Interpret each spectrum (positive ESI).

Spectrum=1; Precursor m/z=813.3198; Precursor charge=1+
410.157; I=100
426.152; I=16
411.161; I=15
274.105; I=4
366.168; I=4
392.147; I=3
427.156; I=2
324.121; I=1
No annotation. Observed at 262 s.

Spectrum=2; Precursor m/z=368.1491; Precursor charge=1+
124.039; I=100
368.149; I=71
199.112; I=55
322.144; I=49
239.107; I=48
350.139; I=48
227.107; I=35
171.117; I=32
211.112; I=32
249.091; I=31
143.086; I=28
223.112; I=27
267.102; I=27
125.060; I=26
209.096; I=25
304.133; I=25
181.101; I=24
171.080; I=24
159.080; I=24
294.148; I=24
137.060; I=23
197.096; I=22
Composition C21H22NO5+; not identified further. (p = 1.00). Observed at 264 s.
Annotated peaks: m/z 124.039 C6H6NO2+; m/z 125.060 C7H9O2+; m/z 137.060 C8H9O2+; m/z 143.086 C11H11+; m/z 159.080 C11H11O+; m/z 171.080 C12H11O+; m/z 171.117 C13H15+; m/z 181.101 C14H13+; m/z 197.096 C14H13O+; m/z 199.112 C14H15O+; m/z 209.096 C15H13O+; m/z 211.112 C15H15O+; m/z 223.112 C16H15O+; m/z 227.107 C15H15O2+; m/z 239.107 C16H15O2+; m/z 249.091 C17H13O2+; m/z 267.102 C17H15O3+; m/z 294.148 C19H20NO2+ (C2H2O3 lost); m/z 304.133 C20H18NO2+ (CH2O2 + H2O lost); m/z 322.144 C20H20NO3+ (CH2O2 lost); m/z 350.139 C21H20NO4+ (H2O lost); m/z 368.149 precursor

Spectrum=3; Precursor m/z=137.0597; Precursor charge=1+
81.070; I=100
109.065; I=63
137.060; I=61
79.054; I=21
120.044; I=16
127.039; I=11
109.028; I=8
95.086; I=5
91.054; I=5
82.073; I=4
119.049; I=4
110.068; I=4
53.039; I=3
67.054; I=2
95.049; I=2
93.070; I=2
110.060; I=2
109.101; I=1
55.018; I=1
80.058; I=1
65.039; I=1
Composition C8H9O2+; not identified further. (p = 1.00). Observed at 266 s.
Annotated peaks: m/z 79.054 C6H7+ (C2H2O2 lost); m/z 81.070 C6H9+ (C2O2 lost); m/z 91.054 C7H7+ (CH2O2 lost); m/z 109.028 C6H5O2+ (C2H4 lost); m/z 109.065 C7H9O+ (CO lost); m/z 137.060 precursor

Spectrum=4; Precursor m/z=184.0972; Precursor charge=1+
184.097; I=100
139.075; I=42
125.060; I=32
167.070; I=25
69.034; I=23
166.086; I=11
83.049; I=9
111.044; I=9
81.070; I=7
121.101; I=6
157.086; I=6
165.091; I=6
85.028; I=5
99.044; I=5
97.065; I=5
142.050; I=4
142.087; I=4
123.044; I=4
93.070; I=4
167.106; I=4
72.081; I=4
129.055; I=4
Composition C9H14NO3+; not identified further. (p = 1.00). Observed at 272 s.
Annotated peaks: m/z 69.034 C4H5O+; m/z 72.081 C4H10N+; m/z 81.070 C6H9+; m/z 83.049 C5H7O+; m/z 85.028 C4H5O2+ (C5H9NO lost); m/z 93.070 C7H9+ (C2H5NO3 lost); m/z 97.065 C6H9O+ (C3H5NO2 lost); m/z 99.044 C5H7O2+ (C4H7NO lost); m/z 111.044 C6H7O2+ (C3H7NO lost); m/z 123.044 C7H7O2+ (C2H7NO lost); m/z 125.060 C7H9O2+ (C2H5NO lost); m/z 129.055 C6H9O3+ (C3H5N lost); m/z 139.075 C8H11O2+ (CH3NO lost); m/z 142.050 C6H8NO3+ (C3H6 lost); m/z 142.087 C7H12NO2+ (C2H2O lost); m/z 157.086 C8H13O3+ (HCN lost); m/z 166.086 C9H12NO2+ (H2O lost); m/z 167.070 C9H11O3+ (NH3 lost); m/z 184.097 precursor

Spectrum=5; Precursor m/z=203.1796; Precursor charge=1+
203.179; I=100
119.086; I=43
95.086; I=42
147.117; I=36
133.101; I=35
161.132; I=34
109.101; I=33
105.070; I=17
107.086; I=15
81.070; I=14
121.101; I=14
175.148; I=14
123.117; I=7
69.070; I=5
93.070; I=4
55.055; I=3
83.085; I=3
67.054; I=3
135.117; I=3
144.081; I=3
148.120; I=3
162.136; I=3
Composition C15H23+; not identified further. (p = 1.00). Observed at 272 s.
Annotated peaks: m/z 55.055 C4H7+; m/z 67.054 C5H7+; m/z 69.070 C5H9+; m/z 81.070 C6H9+; m/z 83.085 C6H11+; m/z 93.070 C7H9+; m/z 95.086 C7H11+; m/z 105.070 C8H9+ (C7H14 lost); m/z 107.086 C8H11+ (C7H12 lost); m/z 109.101 C8H13+ (C7H10 lost); m/z 119.086 C9H11+ (C6H12 lost); m/z 121.101 C9H13+ (C6H10 lost); m/z 123.117 C9H15+ (C6H8 lost); m/z 133.101 C10H13+ (C5H10 lost); m/z 135.117 C10H15+ (C5H8 lost); m/z 147.117 C11H15+ (C4H8 lost); m/z 161.132 C12H17+ (C3H6 lost); m/z 175.148 C13H19+ (C2H4 lost); m/z 203.179 precursor

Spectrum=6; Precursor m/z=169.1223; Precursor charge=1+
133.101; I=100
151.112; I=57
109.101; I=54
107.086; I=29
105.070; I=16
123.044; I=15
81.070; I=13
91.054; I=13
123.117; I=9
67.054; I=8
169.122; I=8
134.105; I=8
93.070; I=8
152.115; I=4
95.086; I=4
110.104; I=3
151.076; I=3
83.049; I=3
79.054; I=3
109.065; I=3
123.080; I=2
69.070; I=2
Composition C10H17O2+; not identified further. Likely class: Lactones. (p = 1.00). Observed at 273 s.
Annotated peaks: m/z 67.054 C5H7+; m/z 81.070 C6H9+ (C4H8O2 lost); m/z 91.054 C7H7+ (C3H10O2 lost); m/z 93.070 C7H9+ (C3H8O2 lost); m/z 105.070 C8H9+ (C2H8O2 lost); m/z 107.086 C8H11+ (C2H6O2 lost); m/z 109.101 C8H13+ (C2H4O2 lost); m/z 123.117 C9H15+ (CH2O2 lost); m/z 133.101 C10H13+ (2 H2O lost); m/z 151.112 C10H15O+ (H2O lost); m/z 169.122 precursor

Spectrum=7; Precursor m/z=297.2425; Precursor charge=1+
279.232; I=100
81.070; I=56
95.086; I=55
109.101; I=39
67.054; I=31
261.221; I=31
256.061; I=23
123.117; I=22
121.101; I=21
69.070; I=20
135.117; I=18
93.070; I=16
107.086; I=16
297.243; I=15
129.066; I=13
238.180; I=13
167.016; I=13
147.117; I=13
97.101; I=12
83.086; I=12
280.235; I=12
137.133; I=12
Composition C18H33O3+; not identified further. (p = 1.00). Observed at 274 s.
Annotated peaks: m/z 67.054 C5H7+; m/z 69.070 C5H9+; m/z 81.070 C6H9+; m/z 83.086 C6H11+; m/z 93.070 C7H9+; m/z 95.086 C7H11+; m/z 97.101 C7H13+; m/z 107.086 C8H11+; m/z 109.101 C8H13+; m/z 121.101 C9H13+; m/z 123.117 C9H15+; m/z 135.117 C10H15+; m/z 137.133 C10H17+; m/z 147.117 C11H15+; m/z 261.221 C18H29O+ (2 H2O lost); m/z 279.232 C18H31O2+ (H2O lost); m/z 297.243 precursor

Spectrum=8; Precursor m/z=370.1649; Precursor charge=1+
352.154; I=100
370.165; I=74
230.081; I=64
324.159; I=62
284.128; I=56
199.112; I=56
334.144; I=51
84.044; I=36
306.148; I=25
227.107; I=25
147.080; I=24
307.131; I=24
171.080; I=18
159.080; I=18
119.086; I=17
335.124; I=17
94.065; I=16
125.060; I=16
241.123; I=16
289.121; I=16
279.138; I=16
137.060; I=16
Composition C21H24NO5+; not identified further. (p = 1.00). Observed at 275 s.
Annotated peaks: m/z 84.044 C4H6NO+; m/z 94.065 C6H8N+; m/z 119.086 C9H11+; m/z 125.060 C7H9O2+; m/z 137.060 C8H9O2+; m/z 147.080 C10H11O+; m/z 159.080 C11H11O+; m/z 171.080 C12H11O+; m/z 199.112 C14H15O+; m/z 227.107 C15H15O2+; m/z 230.081 C13H12NO3+; m/z 241.123 C16H17O2+; m/z 279.138 C19H19O2+ (C2H5NO3 lost); m/z 284.128 C17H18NO3+ (C4H6O2 lost); m/z 289.121 C20H17O2+ (CH7NO3 lost); m/z 306.148 C20H20NO2+ (CH2O2 + H2O lost); m/z 324.159 C20H22NO3+ (CH2O2 lost); m/z 334.144 C21H20NO3+ (2 H2O lost); m/z 352.154 C21H22NO4+ (H2O lost); m/z 370.165 precursor

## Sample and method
Source: Alternaria
Acquired on: Q Exactive
Time: 3 weeks
Method: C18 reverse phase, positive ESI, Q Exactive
Material: fungal culture extract
Extract: ethyl acetate
Study: Chemical and Genetic Fungal Diversity
